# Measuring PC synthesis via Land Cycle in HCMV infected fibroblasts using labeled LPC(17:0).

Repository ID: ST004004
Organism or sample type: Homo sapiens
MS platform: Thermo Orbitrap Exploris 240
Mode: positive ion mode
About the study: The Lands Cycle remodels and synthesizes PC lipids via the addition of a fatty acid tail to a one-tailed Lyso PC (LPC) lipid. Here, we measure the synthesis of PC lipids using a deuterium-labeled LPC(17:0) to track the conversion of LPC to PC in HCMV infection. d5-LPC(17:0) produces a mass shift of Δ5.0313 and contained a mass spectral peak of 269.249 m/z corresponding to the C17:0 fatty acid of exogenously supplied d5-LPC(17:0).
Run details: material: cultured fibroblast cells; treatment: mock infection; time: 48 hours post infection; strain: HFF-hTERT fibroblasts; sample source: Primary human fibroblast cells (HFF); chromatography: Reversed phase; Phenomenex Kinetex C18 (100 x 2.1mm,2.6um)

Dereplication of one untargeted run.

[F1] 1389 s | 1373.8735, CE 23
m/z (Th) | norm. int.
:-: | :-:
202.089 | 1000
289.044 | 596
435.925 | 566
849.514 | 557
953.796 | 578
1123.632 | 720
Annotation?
No annotation.

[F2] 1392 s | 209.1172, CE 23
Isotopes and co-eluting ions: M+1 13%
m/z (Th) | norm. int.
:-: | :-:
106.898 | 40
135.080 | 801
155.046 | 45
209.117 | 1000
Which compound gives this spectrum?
Ion formula C12H17O3+; adduct and structure open.
Annotated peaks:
- 209.117 precursor
- 135.080 C9H11O+

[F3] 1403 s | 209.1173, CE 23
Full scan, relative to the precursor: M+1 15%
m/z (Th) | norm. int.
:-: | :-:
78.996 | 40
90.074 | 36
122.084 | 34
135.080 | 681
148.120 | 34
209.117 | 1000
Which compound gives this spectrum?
Ion formula C12H17O3+; adduct and structure open.
Candidates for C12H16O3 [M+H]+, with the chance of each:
- ethyl 2-(4-methoxyphenyl)propanoate, CCOC(=O)C(C)c1ccc(OC)cc1: 11%
- other: 89%
Annotated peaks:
- 209.117 precursor
- 135.080 C9H11O+

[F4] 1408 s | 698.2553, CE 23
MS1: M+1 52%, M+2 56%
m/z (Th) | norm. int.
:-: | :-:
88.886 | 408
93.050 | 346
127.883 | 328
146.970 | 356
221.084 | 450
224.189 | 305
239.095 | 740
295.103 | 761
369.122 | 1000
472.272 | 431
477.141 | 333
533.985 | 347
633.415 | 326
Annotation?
No confident match or formula.

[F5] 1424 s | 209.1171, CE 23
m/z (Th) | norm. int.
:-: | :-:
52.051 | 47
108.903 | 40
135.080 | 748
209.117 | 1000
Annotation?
Ion formula C12H17O3+; adduct and structure open.
Annotated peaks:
- 209.117 precursor
- 135.080 C9H11O+

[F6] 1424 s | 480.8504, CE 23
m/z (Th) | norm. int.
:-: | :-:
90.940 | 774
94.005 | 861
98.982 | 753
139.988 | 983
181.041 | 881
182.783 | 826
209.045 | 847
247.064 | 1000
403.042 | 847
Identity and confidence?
Unassigned.

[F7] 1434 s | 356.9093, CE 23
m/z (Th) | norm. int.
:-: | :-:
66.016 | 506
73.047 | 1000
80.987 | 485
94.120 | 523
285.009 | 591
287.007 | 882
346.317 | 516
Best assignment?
Unknown.

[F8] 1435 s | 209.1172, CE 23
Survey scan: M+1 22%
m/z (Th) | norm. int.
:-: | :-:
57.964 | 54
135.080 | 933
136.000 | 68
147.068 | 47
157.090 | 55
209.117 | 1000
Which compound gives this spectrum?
Ion formula C12H17O3+; adduct and structure open.
Annotated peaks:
- 209.117 precursor
- 135.080 C9H11O+
